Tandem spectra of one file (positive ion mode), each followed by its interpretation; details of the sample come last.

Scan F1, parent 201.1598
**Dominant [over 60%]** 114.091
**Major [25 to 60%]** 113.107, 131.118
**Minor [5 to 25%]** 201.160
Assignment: Fragment formulas: 114.091 C6H12NO+, 113.107 C6H13N2+. Likely formula C10H20N2O2 ([M+H]+, ion C10H21N2O2+). Retention time: 3.6 min.

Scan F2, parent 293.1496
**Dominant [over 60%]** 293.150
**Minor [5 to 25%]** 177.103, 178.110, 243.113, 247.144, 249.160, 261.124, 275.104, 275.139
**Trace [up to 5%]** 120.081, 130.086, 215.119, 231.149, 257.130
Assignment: Composition C15H21N2O4+; not identified further. Retention time: 3.5 min.

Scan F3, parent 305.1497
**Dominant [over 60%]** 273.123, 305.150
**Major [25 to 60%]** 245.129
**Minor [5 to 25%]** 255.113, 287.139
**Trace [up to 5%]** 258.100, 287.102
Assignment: Assigned ions: 287.139 C16H19N2O3+, 273.123 C15H17N2O3+, 255.113 C15H15N2O2+, 245.129 C14H17N2O2+. Likely formula C16H20N2O4 ([M+H]+, ion C16H21N2O4+). Retention time: 3.5 min.
Possible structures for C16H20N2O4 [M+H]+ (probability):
  Tomaymycin, CC=C1CC2C(OC)Nc3cc(O)c(OC)cc3C(=O)N2C1, p=39%
  something else, p=61%

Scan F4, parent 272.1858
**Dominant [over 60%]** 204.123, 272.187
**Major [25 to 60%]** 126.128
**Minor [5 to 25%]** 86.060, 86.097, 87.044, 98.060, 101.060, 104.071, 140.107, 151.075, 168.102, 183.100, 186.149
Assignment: Main product ions: 204.123 C9H18NO4+, 126.128 C8H16N+. Best ion formula, uncertain: C14H26NO4+. Retention time: 3.6 min.

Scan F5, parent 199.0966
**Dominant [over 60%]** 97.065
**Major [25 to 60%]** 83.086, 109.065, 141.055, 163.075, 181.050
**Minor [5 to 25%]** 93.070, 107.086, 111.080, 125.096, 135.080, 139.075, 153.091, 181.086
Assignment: Peaks explained: 109.065 C7H9O+, 97.065 C6H9O+. Likely formula C10H14O4 ([M+H]+, ion C10H15O4+). Retention time: 3.5 min.

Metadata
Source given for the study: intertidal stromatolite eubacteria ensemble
MS platform: Q Exactive
Sample: setting: stromatolite barrage pool; method: C18 reverse phase, positive ESI, Q Exactive; material: pool water (dissolved organic matter); extract: methanol (100%); site: S7
Project: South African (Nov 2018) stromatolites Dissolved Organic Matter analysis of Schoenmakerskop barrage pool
